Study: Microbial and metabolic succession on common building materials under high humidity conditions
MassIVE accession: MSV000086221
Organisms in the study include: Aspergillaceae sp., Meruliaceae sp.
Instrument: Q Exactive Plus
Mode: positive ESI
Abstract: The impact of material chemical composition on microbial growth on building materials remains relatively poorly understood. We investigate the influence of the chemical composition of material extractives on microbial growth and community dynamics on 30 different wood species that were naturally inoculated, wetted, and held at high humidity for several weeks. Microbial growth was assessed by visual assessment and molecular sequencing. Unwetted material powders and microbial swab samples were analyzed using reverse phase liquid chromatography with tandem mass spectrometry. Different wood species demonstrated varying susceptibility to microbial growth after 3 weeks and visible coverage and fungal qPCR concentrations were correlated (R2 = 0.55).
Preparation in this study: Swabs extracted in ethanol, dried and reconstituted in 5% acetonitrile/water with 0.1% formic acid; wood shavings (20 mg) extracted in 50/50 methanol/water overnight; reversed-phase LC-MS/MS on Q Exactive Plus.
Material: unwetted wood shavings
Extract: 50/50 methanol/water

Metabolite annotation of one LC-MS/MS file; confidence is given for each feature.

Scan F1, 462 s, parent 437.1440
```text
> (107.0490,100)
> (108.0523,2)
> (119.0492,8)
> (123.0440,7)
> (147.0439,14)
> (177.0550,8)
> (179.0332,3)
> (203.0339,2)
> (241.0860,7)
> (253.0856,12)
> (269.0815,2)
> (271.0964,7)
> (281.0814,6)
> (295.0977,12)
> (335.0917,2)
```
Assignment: [M+H]+ of C21H24O10. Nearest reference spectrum Coatlin A, O=C(c1ccc(O)c(C2OC(CO)C(O)C(O)C2O)c1O)C(O)Cc1ccc(O)cc1; the fit is partial, so an isomer is as likely. Ambiguous: O=C(Cc1ccc(O)cc1)C(O)c1ccc(O)c(C2OC(CO)C(O)C(O)C2O)c1O fits too. Class: Phenylpropanoids and polyketides / Linear 1,3-diarylpropanoids.
Peaks:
  107.0490: C7H7O+
  119.0492: C8H7O+
  123.0440: C7H7O2+
  147.0439: C9H7O2+
  177.0550: C10H9O3+
  179.0332: C9H7O4+
  203.0339: C11H7O4+
  241.0860: C15H13O3+
  253.0856: C16H13O3+
  271.0964: C16H15O4+
  335.0917: C20H15O5+

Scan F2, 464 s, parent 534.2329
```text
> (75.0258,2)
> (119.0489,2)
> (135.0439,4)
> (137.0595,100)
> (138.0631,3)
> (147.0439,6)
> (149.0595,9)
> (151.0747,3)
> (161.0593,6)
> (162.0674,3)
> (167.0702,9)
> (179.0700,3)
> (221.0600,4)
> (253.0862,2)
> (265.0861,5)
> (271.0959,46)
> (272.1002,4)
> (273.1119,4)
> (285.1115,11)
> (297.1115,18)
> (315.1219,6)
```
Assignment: Ion C27H36NO10+, likely [M+NH4]+ of C27H32O10; structure open. Likely class: Dibenzylbutane lignans. (p = 0.98).
Peaks:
  135.0439: C8H7O2+
  137.0595: C8H9O2+
  147.0439: C9H7O2+
  149.0595: C9H9O2+
  161.0593: C10H9O2+
  167.0702: C9H11O3+
  265.0861: C17H13O3+
  271.0959: C16H15O4+
  273.1119: C16H17O4+
  285.1115: C17H17O4+
  297.1115: C18H17O4+
  315.1219: C18H19O5+
Chance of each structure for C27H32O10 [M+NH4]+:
  COc1cc(C(O)C(CO)Oc2ccc(C(O)C(CO)c3ccc(O)c(OC)c3)cc2OC)ccc1O (0.44)
  COc1cc(C(O)C(CO)Oc2ccc(C(O)C(CO)Oc3ccccc3OC)cc2OC)ccc1O (0.06)
  other (0.50)

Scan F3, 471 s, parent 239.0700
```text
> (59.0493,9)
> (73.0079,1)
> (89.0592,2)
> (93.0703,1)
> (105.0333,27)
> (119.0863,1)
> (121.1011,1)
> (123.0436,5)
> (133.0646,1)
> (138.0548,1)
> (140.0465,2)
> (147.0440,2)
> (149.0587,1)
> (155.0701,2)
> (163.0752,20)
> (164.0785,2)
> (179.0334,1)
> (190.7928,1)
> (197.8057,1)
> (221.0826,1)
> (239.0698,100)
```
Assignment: The ion is C15H11O3+. (p = 0.98).
Peaks:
  105.0333: C7H5O+
  123.0436: C7H7O2+
  147.0440: C9H7O2+ (C6H4O lost)
  239.0698: C15H11O3+ precursor

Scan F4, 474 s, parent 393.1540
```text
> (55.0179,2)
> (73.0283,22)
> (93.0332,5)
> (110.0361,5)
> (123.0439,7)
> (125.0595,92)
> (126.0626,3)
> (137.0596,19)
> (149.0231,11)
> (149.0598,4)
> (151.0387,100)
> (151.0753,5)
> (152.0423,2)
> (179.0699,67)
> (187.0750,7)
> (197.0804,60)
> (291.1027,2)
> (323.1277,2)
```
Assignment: The ion is C20H25O8+. Likely class: Organooxygen compounds. (p = 1.00).
Peaks:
  73.0283: C3H5O2+
  93.0332: C6H5O+
  123.0439: C7H7O2+
  125.0595: C7H9O2+
  137.0596: C8H9O2+
  149.0231: C8H5O3+
  149.0598: C9H9O2+
  151.0387: C8H7O3+
  151.0753: C9H11O2+
  179.0699: C10H11O3+
  187.0750: C12H11O2+
  197.0804: C10H13O4+

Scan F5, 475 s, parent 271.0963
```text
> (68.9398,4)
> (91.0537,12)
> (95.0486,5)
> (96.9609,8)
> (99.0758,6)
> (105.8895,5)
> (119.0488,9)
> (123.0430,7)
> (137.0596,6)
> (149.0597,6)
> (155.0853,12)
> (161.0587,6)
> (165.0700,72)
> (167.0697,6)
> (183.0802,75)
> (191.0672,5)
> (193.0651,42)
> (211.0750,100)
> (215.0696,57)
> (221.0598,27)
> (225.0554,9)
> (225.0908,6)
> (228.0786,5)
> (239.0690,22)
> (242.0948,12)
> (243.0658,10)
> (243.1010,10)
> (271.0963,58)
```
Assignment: The ion is C16H15O4+. (p = 1.00).
Peaks:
  91.0537: C7H7+
  95.0486: C6H7O+
  119.0488: C8H7O+
  123.0430: C7H7O2+
  137.0596: C8H9O2+
  149.0597: C9H9O2+
  155.0853: C12H11+
  161.0587: C10H9O2+
  165.0700: C13H9+
  167.0697: C9H11O3+
  183.0802: C13H11O+ (C3H4O3 lost)
  193.0651: C14H9O+ (C2H6O3 lost)
  211.0750: C14H11O2+ (C2H4O2 lost)
  215.0696: C13H11O3+ (C3H4O lost)
  221.0598: C15H9O2+ (CH6O2 lost)
  225.0554: C14H9O3+ (C2H6O lost)
  225.0908: C15H13O2+ (CH2O2 lost)
  239.0690: C15H11O3+ (CH4O lost)
  243.0658: C14H11O4+ (C2H4 lost)
  243.1010: C15H15O3+ (CO lost)
  271.0963: C16H15O4+ precursor

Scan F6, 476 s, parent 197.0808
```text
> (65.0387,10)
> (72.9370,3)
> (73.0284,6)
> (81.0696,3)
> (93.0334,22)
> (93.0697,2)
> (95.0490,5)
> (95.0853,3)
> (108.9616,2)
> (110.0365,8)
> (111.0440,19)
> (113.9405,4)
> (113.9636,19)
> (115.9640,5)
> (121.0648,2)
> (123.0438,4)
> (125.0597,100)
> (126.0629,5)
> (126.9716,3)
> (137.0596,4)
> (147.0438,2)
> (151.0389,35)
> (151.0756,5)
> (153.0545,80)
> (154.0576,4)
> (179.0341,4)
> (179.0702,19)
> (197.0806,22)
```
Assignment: The ion is C10H13O4+. (p = 1.00).
Peaks:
  65.0387: C5H5+
  73.0284: C3H5O2+
  93.0334: C6H5O+
  95.0490: C6H7O+
  111.0440: C6H7O2+ (C4H6O2 lost)
  123.0438: C7H7O2+ (C3H6O2 lost)
  125.0597: C7H9O2+ (C3H4O2 lost)
  151.0389: C8H7O3+ (C2H6O lost)
  151.0756: C9H11O2+ (CH2O2 lost)
  153.0545: C8H9O3+ (C2H4O lost)
  179.0702: C10H11O3+ (H2O lost)
  197.0806: C10H13O4+ precursor

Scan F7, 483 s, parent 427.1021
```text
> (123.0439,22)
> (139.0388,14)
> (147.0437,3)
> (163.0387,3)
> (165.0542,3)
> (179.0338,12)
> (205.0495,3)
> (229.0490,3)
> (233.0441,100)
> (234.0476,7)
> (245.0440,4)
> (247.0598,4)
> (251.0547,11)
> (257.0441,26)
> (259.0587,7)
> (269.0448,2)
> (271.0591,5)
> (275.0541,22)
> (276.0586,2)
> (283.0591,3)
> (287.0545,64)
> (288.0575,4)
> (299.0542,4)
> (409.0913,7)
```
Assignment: The ion is C22H19O9+. (p = 1.00).
Peaks:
  123.0439: C7H7O2+
  139.0388: C7H7O3+
  179.0338: C9H7O4+
  233.0441: C12H9O5+
  251.0547: C12H11O6+
  257.0441: C14H9O5+
  259.0587: C14H11O5+
  271.0591: C15H11O5+
  275.0541: C14H11O6+
  287.0545: C15H11O6+
  409.0913: C22H17O8+ (H2O lost)

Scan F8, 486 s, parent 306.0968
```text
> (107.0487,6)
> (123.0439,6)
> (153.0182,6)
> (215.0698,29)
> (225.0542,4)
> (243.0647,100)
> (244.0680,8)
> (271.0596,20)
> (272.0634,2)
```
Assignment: Ion C15H16NO6+, likely [M+NH4]+ of C15H12O6; structure open. (p = 0.99).
Peaks:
  107.0487: C7H7O+
  123.0439: C7H7O2+
  153.0182: C7H5O4+
  215.0698: C13H11O3+ (C2H5NO3 lost)
  243.0647: C14H11O4+ (CH5NO2 lost)
  271.0596: C15H11O5+ (H2O + NH3 lost)

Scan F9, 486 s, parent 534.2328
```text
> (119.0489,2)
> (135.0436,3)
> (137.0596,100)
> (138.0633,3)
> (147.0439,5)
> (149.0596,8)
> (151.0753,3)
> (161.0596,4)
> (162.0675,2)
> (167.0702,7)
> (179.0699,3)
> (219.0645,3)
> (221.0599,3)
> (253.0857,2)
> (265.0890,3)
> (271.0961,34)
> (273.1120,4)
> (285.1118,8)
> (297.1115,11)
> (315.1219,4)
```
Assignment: Ion C27H36NO10+, likely [M+NH4]+ of C27H32O10; structure open. Likely class: Dibenzylbutane lignans. (p = 0.98).
Peaks:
  137.0596: C8H9O2+
  147.0439: C9H7O2+
  149.0596: C9H9O2+
  161.0596: C10H9O2+
  167.0702: C9H11O3+
  271.0961: C16H15O4+
  285.1118: C17H17O4+
  297.1115: C18H17O4+
  315.1219: C18H19O5+
Chance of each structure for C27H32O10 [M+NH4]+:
  COc1cc(C(O)C(CO)Oc2ccc(C(O)C(CO)c3ccc(O)c(OC)c3)cc2OC)ccc1O (0.44)
  COc1cc(C(O)C(CO)Oc2ccc(C(O)C(CO)Oc3ccccc3OC)cc2OC)ccc1O (0.06)
  other (0.50)

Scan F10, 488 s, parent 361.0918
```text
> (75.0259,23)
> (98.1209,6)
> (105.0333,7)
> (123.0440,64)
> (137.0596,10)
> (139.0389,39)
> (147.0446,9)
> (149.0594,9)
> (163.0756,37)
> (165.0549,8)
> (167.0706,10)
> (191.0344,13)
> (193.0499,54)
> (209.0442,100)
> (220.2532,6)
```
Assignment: The ion is C18H17O8+. (p = 1.00).
Peaks:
  105.0333: C7H5O+
  123.0440: C7H7O2+
  137.0596: C8H9O2+
  139.0389: C7H7O3+
  147.0446: C9H7O2+
  149.0594: C9H9O2+
  163.0756: C10H11O2+
  165.0549: C9H9O3+
  167.0706: C9H11O3+
  191.0344: C10H7O4+
  193.0499: C10H9O4+
  209.0442: C10H9O5+

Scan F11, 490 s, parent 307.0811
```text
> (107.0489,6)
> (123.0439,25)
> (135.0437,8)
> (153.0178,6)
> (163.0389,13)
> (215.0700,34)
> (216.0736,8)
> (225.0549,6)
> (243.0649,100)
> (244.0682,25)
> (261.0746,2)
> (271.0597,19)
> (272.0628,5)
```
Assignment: The ion is C15H15O7+. (p = 1.00).
Peaks:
  107.0489: C7H7O+
  123.0439: C7H7O2+
  135.0437: C8H7O2+
  153.0178: C7H5O4+
  163.0389: C9H7O3+
  215.0700: C13H11O3+ (C2H4O4 lost)
  225.0549: C14H9O3+ (CH6O4 lost)
  243.0649: C14H11O4+ (CH2O2 + H2O lost)
  271.0597: C15H11O5+ (2 H2O lost)

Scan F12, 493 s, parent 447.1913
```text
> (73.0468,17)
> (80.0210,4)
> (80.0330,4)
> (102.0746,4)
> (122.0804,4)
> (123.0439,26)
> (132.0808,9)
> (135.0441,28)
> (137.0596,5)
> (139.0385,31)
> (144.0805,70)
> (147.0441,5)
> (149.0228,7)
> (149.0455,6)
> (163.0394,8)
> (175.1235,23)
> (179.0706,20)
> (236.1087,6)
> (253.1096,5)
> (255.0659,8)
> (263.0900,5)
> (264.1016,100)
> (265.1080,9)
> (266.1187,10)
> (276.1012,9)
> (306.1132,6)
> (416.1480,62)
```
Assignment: Ion C26H27N2O5+, likely [M+H]+ of C26H26N2O5; structure open. (p = 0.94).
Peaks:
  122.0804: C4H12NO3+
  123.0439: C7H7O2+
  132.0808: C9H10N+
  135.0441: C8H7O2+
  137.0596: C8H9O2+
  139.0385: C7H7O3+
  144.0805: C10H10N+
  147.0441: C9H7O2+
  149.0228: C8H5O3+
  163.0394: C9H7O3+
  175.1235: C11H15N2+
  179.0706: C10H11O3+
  255.0659: C15H11O4+
  263.0900: C14H15O5+
  264.1016: C17H14NO2+
  276.1012: C18H14NO2+
  306.1132: C19H16NO3+
  416.1480: C25H22NO5+ (CH5N lost)

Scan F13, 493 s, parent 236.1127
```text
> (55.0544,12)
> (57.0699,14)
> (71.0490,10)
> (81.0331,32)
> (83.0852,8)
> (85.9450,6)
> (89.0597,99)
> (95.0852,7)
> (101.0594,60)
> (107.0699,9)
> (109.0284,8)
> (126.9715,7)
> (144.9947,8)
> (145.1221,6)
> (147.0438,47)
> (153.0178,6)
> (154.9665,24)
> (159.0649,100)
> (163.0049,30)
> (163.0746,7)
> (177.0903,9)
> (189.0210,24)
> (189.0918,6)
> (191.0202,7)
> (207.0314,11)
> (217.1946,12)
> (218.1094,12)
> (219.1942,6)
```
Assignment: The ion is C9H18NO6+. (p = 0.95).
Peaks:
  55.0544: C4H7+
  57.0699: C4H9+
  71.0490: C4H7O+
  81.0331: C5H5O+
  83.0852: C6H11+
  89.0597: C4H9O2+
  95.0852: C7H11+
  101.0594: C5H9O2+
  107.0699: C4H11O3+
  109.0284: C6H5O2+
  145.1221: C8H17O2+ (CHNO4 lost)
  147.0438: C9H7O2+ (H11NO4 lost)
  159.0649: C7H11O4+ (C2H7NO2 lost)

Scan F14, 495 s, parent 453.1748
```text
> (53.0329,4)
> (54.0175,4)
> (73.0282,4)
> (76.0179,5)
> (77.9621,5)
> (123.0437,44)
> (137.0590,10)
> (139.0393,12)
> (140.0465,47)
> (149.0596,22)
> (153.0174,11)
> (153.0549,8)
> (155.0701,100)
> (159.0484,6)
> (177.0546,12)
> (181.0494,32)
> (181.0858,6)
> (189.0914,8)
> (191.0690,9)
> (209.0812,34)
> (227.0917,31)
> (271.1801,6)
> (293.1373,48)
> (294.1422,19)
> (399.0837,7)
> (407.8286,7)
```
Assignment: The ion is C22H29O10+. Likely class: Organooxygen compounds. (p = 1.00).
Peaks:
  73.0282: C3H5O2+
  123.0437: C7H7O2+
  137.0590: C8H9O2+
  139.0393: C7H7O3+
  140.0465: C7H8O3+•
  149.0596: C9H9O2+
  153.0174: C7H5O4+
  153.0549: C8H9O3+
  155.0701: C8H11O3+
  177.0546: C10H9O3+
  181.0494: C9H9O4+
  181.0858: C10H13O3+
  189.0914: C12H13O2+
  209.0812: C11H13O4+
  227.0917: C11H15O5+
  293.1373: C16H21O5+

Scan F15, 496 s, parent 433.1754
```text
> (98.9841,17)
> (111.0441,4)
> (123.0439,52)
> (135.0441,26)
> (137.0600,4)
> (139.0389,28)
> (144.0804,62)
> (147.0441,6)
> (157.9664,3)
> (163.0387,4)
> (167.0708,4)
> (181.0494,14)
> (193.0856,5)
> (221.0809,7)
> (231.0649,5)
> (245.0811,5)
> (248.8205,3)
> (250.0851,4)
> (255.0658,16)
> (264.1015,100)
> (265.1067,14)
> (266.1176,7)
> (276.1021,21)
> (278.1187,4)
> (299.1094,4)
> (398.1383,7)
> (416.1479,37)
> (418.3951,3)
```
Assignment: The ion is C25H25N2O5+. (p = 0.95).
Peaks:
  123.0439: C7H7O2+
  135.0441: C8H7O2+
  139.0389: C7H7O3+
  144.0804: C10H10N+
  147.0441: C9H7O2+
  181.0494: C9H9O4+
  193.0856: C11H13O3+
  221.0809: C12H13O4+
  231.0649: C13H11O4+
  245.0811: C14H13O4+
  255.0658: C15H11O4+
  264.1015: C17H14NO2+
  266.1176: C17H16NO2+
  276.1021: C18H14NO2+
  398.1383: C25H20NO4+ (H2O + NH3 lost)
  416.1479: C25H22NO5+ (NH3 lost)

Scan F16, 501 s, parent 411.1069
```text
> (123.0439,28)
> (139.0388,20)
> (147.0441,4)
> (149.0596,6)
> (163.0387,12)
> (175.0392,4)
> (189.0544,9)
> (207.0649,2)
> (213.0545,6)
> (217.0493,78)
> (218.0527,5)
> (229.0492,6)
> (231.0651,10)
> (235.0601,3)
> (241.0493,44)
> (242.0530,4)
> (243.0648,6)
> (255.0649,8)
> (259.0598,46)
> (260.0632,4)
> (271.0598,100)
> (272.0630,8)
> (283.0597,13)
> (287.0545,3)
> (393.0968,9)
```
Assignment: The ion is C22H19O8+. (p = 1.00).
Peaks:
  123.0439: C7H7O2+
  139.0388: C7H7O3+
  147.0441: C9H7O2+
  149.0596: C9H9O2+
  163.0387: C9H7O3+
  189.0544: C11H9O3+
  213.0545: C13H9O3+
  217.0493: C12H9O4+
  229.0492: C13H9O4+
  231.0651: C13H11O4+
  241.0493: C14H9O4+
  243.0648: C14H11O4+
  255.0649: C15H11O4+
  259.0598: C14H11O5+
  271.0598: C15H11O5+
  283.0597: C16H11O5+
  393.0968: C22H17O7+ (H2O lost)

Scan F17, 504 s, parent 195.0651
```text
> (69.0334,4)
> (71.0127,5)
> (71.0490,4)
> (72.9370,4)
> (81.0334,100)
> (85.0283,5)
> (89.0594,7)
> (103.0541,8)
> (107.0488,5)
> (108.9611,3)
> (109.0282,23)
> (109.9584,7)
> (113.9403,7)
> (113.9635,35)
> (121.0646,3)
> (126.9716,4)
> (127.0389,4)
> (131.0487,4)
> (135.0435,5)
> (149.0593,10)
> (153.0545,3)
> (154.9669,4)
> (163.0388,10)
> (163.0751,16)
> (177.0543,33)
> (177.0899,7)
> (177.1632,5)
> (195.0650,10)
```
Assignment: Ion C10H11O4+, likely [M+H]+ of C10H10O4; structure open. (p = 0.95).
Peaks:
  69.0334: C4H5O+
  71.0127: C3H3O2+
  71.0490: C4H7O+
  81.0334: C5H5O+
  85.0283: C4H5O2+
  103.0541: C8H7+ (C2H4O4 lost)
  107.0488: C7H7O+ (C3H4O3 lost)
  109.0282: C6H5O2+ (C4H6O2 lost)
  127.0389: C6H7O3+ (C4H4O lost)
  131.0487: C9H7O+ (CH2O2 + H2O lost)
  135.0435: C8H7O2+ (C2H4O2 lost)
  149.0593: C9H9O2+ (CH2O2 lost)
  163.0388: C9H7O3+ (CH4O lost)
  177.0543: C10H9O3+ (H2O lost)
  195.0650: C10H11O4+ precursor

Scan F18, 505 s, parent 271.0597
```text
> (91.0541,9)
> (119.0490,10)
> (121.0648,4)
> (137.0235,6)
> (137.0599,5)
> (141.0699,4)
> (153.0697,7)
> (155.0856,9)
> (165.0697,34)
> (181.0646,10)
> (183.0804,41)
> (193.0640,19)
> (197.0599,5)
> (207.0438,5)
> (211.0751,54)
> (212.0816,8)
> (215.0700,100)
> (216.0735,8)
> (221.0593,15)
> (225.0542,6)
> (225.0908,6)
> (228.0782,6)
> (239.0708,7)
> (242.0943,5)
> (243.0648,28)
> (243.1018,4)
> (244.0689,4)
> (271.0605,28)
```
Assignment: The ion is C15H11O5+. Possibly formed in the source. (p = 1.00).
Peaks:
  91.0541: C7H7+
  119.0490: C8H7O+
  137.0235: C7H5O3+
  141.0699: C11H9+
  153.0697: C12H9+
  155.0856: C12H11+
  165.0697: C13H9+
  181.0646: C13H9O+ (C2H2O4 lost)
  183.0804: C13H11O+ (C2O4 lost)
  193.0640: C14H9O+ (CH2O4 lost)
  197.0599: C13H9O2+ (C2H2O3 lost)
  215.0700: C13H11O3+ (C2O2 lost)
  225.0542: C14H9O3+ (CH2O2 lost)
  243.0648: C14H11O4+ (CO lost)
  271.0605: C15H11O5+ precursor

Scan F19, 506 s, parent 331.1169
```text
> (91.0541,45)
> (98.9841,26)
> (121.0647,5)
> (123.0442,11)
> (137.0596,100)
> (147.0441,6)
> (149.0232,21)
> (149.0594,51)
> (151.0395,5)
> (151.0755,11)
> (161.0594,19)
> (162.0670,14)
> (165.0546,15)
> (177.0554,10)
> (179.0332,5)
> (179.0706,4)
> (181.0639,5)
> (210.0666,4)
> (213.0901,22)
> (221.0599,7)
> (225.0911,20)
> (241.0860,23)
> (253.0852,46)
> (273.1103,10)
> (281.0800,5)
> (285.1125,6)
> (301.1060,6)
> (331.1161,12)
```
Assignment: Ion C18H19O6+, likely [M+H]+ of C18H18O6; structure open. (p = 0.88).
Peaks:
  91.0541: C7H7+
  121.0647: C8H9O+
  123.0442: C7H7O2+
  137.0596: C8H9O2+
  147.0441: C9H7O2+
  149.0232: C8H5O3+
  149.0594: C9H9O2+
  151.0395: C8H7O3+
  151.0755: C9H11O2+
  161.0594: C10H9O2+
  162.0670: C10H10O2+•
  165.0546: C9H9O3+
  179.0332: C9H7O4+
  179.0706: C10H11O3+
  181.0639: C13H9O+
  213.0901: C14H13O2+
  221.0599: C15H9O2+
  225.0911: C15H13O2+
  241.0860: C15H13O3+ (C3H6O3 lost)
  253.0852: C16H13O3+ (C2H6O3 lost)
  281.0800: C17H13O4+ (CH6O2 lost)
  285.1125: C17H17O4+ (CH2O2 lost)
  301.1060: C17H17O5+ (CH2O lost)
  331.1161: C18H19O6+ precursor

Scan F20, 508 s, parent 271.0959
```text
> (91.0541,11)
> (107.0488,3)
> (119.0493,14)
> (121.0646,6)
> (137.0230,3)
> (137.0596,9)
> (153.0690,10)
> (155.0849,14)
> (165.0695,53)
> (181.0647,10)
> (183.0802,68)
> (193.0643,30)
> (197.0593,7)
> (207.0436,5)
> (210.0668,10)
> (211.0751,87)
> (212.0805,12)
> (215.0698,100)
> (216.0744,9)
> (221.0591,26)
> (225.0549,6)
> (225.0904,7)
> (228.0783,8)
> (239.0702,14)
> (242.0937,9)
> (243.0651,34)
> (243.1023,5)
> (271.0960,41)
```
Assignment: Ion C16H15O4+, likely [M+H]+ of C16H14O4; structure open. (p = 0.75).
Peaks:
  91.0541: C7H7+
  119.0493: C8H7O+
  121.0646: C8H9O+
  137.0596: C8H9O2+
  153.0690: C12H9+
  155.0849: C12H11+
  165.0695: C13H9+
  181.0647: C13H9O+ (C3H6O3 lost)
  183.0802: C13H11O+ (C3H4O3 lost)
  193.0643: C14H9O+ (C2H6O3 lost)
  197.0593: C13H9O2+ (C3H6O2 lost)
  210.0668: C14H10O2+•
  211.0751: C14H11O2+ (C2H4O2 lost)
  215.0698: C13H11O3+ (C3H4O lost)
  221.0591: C15H9O2+ (CH6O2 lost)
  225.0549: C14H9O3+ (C2H6O lost)
  225.0904: C15H13O2+ (CH2O2 lost)
  239.0702: C15H11O3+ (CH4O lost)
  243.0651: C14H11O4+ (C2H4 lost)
  243.1023: C15H15O3+ (CO lost)
  271.0960: C16H15O4+ precursor
Chance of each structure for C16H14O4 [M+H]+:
  COc1cc(C=Cc2ccc(O)c(C=O)c2)ccc1O (0.34)
  COc1cc(C=Cc2ccc(O)cc2)cc(C=O)c1O (in silico) (0.03)
  other (0.63)

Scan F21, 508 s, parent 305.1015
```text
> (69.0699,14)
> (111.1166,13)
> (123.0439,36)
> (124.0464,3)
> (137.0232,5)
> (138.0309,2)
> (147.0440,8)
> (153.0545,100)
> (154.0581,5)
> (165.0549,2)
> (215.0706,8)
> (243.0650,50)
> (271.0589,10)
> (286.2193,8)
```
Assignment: The ion is C16H17O6+. (p = 1.00).
Peaks:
  69.0699: C5H9+
  123.0439: C7H7O2+
  137.0232: C7H5O3+
  147.0440: C9H7O2+
  153.0545: C8H9O3+
  215.0706: C13H11O3+ (C3H6O3 lost)
  243.0650: C14H11O4+ (C2H6O2 lost)
  271.0589: C15H11O5+ (CH6O lost)

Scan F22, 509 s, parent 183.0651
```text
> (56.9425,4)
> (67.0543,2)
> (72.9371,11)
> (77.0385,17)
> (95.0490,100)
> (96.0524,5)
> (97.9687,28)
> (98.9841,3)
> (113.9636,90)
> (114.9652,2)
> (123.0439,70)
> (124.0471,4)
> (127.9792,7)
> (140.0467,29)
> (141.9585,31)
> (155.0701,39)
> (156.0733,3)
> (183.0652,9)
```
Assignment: Ion C9H11O4+, likely [M+H]+ of C9H10O4; structure open. Likely class: Phenols. (p = 0.99).
Peaks:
  77.0385: C6H5+
  95.0490: C6H7O+ (C3H4O3 lost)
  123.0439: C7H7O2+ (C2H4O2 lost)
  140.0467: C7H8O3+•
  155.0701: C8H11O3+ (CO lost)
  183.0652: C9H11O4+ precursor
Chance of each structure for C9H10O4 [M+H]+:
  Syringaldehyde, COc1cc(C=O)cc(OC)c1O (0.38)
  other (0.62)
